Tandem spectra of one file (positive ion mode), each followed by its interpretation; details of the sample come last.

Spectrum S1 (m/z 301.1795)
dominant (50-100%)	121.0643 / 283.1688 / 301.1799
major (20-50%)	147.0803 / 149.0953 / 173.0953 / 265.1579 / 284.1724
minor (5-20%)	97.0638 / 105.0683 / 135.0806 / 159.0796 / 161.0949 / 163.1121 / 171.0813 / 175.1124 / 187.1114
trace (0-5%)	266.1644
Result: Ion C19H25O3+, likely [M+H]+ of C19H24O3; structure open. Observed at 3.6 min.
Peak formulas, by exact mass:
- 97.0638 C6H9O+
- 121.0643 C8H9O+
- 135.0806 C9H11O+
- 147.0803 C10H11O+
- 149.0953 C10H13O+
- 159.0796 C11H11O+
- 161.0949 C11H13O+
- 163.1121 C11H15O+
- 173.0953 C12H13O+
- 175.1124 C12H15O+
- 187.1114 C13H15O+
- 265.1579 C19H21O+
- 283.1688 C19H23O2+
- 301.1799 C19H25O3+ (precursor)
Structure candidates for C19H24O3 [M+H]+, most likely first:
- CC12C=CC(=O)C=C1CCC1C2C(O)CC2(C)C(=O)CCC12, p=0.15
- CC12C=CC(=O)CC1=CC(O)C1C2CCC2(C)C(=O)CCC12, p=0.04
- CC12C=CC(=O)C=C1CCC1C2CC(O)C2(C)C(=O)CCC12, p=0.03
- 14-Hydroxyandrosta-1,4-diene-3,17-dione, CC12C=CC(=O)C=C1CCC1C2CCC2(C)C(=O)CCC12O, p=0.03
- something else, p=0.75

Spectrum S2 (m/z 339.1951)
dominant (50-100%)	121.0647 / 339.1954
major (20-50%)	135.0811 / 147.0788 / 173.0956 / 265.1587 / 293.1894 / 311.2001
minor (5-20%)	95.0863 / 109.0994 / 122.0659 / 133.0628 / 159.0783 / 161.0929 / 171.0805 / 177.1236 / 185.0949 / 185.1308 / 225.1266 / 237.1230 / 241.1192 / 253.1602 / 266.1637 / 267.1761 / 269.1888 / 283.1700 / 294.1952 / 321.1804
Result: The ion is C22H27O3+. Observed at 4.1 min.
Peak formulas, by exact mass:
- 95.0863 C7H11+
- 121.0647 C8H9O+
- 135.0811 C9H11O+
- 171.0805 C12H11O+
- 173.0956 C12H13O+
- 185.0949 C13H13O+
- 225.1266 C16H17O+
- 265.1587 C19H21O+
- 269.1888 C19H25O+
- 283.1700 C19H23O2+
- 293.1894 C21H25O+
- 311.2001 C21H27O2+
- 339.1954 C22H27O3+ (precursor)

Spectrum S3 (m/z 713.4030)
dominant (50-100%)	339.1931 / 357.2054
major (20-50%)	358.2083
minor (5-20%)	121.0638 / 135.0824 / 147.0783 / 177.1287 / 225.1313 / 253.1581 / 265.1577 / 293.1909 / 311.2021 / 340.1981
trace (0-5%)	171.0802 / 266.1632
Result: The ion is C44H57O8+. Observed at 4.1 min.
Peak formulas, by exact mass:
- 121.0638 C8H9O+
- 171.0802 C12H11O+
- 253.1581 C18H21O+
- 265.1577 C19H21O+
- 293.1909 C21H25O+
- 339.1931 C22H27O3+
- 357.2054 C22H29O4+

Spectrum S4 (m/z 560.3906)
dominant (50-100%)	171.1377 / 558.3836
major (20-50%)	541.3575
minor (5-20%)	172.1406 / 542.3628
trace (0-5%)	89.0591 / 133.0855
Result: No annotation. Observed at 4.9 min.

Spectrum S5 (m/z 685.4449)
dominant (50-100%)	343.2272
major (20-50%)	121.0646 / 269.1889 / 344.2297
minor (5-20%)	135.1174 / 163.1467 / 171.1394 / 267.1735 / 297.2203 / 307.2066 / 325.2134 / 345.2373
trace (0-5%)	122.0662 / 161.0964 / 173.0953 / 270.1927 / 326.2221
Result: The ion is C44H61O6+. Observed at 4.9 min.
Peak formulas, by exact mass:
- 121.0646 C8H9O+
- 135.1174 C10H15+
- 161.0964 C11H13O+
- 173.0953 C12H13O+
- 267.1735 C19H23O+
- 269.1889 C19H25O+
- 297.2203 C21H29O+
- 307.2066 C22H27O+
- 343.2272 C22H31O3+

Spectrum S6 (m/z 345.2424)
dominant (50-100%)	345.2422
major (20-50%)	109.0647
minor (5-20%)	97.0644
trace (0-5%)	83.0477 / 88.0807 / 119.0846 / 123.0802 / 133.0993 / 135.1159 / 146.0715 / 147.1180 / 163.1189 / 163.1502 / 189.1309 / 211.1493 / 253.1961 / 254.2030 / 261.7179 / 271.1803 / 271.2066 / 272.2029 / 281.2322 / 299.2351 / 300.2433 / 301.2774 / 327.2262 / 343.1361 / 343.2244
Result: The ion is C22H33O3+. Observed at 5.3 min.
Peak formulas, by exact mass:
- 97.0644 C6H9O+
- 109.0647 C7H9O+
- 119.0846 C9H11+
- 123.0802 C8H11O+
- 135.1159 C10H15+
- 253.1961 C19H25+
- 271.2066 C19H27O+
- 299.2351 C21H31O+
- 345.2422 C22H33O3+ (precursor)

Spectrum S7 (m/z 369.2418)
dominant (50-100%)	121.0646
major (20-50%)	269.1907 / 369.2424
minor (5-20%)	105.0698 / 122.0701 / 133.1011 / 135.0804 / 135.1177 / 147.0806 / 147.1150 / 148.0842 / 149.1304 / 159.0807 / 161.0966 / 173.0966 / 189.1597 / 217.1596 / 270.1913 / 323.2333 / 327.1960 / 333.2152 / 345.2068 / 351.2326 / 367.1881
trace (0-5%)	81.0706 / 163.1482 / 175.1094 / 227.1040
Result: Ion C24H33O3+, likely [M+H]+ of C24H32O3; structure open. Observed at 5.4 min.
Peak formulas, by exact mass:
- 81.0706 C6H9+
- 105.0698 C8H9+
- 121.0646 C8H9O+
- 133.1011 C10H13+
- 135.0804 C9H11O+
- 147.0806 C10H11O+
- 159.0807 C11H11O+
- 161.0966 C11H13O+
- 163.1482 C12H19+
- 173.0966 C12H13O+
- 217.1596 C15H21O+
- 269.1907 C19H25O+
- 327.1960 C21H27O3+
- 351.2326 C24H31O2+
- 369.2424 C24H33O3+ (precursor)
Structure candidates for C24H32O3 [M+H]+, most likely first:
- CC(C=CC(=O)O)C1CCC2C3CCC4=CC(=O)C=CC4(C)C3CCC12C, p=0.47
- something else, p=0.53

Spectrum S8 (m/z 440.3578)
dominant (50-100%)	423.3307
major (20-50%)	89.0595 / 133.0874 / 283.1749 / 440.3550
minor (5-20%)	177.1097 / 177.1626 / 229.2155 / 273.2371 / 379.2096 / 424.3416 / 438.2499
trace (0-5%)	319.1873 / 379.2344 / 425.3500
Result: The ion is C22H50NO7+. Observed at 5.9 min.
Peak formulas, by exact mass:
- 89.0595 C4H9O2+
- 177.1626 C13H21+
- 229.2155 C14H29O2+
- 283.1749 C12H27O7+
- 423.3307 C22H47O7+
- 440.3550 C22H50NO7+ (precursor)

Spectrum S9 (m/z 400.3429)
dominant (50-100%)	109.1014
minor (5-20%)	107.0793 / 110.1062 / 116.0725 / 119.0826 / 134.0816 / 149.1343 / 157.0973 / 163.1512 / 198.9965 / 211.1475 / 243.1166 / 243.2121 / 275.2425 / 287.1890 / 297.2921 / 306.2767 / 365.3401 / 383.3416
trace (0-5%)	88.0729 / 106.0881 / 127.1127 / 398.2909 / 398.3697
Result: The ion is C23H46NO4+. Observed at 7.8 min.
Peak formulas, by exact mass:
- 109.1014 C8H13+
- 134.0816 C5H12NO3+
- 211.1475 C16H19+
- 306.2767 C20H36NO+

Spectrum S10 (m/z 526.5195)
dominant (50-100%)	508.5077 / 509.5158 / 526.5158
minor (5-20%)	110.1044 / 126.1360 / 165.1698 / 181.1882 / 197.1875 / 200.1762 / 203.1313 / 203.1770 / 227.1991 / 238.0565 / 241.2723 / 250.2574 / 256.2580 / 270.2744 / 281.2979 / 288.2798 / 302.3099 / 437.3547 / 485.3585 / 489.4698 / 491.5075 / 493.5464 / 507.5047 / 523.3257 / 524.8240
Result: The ion is C33H68NO3+. Observed at 9.6 min.
Peak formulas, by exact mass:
- 227.1991 C14H27O2+
- 288.2798 C21H36+•
- 508.5077 C33H66NO2+
- 526.5158 C33H68NO3+ (precursor)

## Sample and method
Organism or sample type: Homo sapiens
MS platform: maXis impact HD
Material: stool (fecal swab)
Method: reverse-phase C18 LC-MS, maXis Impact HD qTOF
Extract: 90% ethanol-water
Title: American Gut Phase 1 - Metabolomics
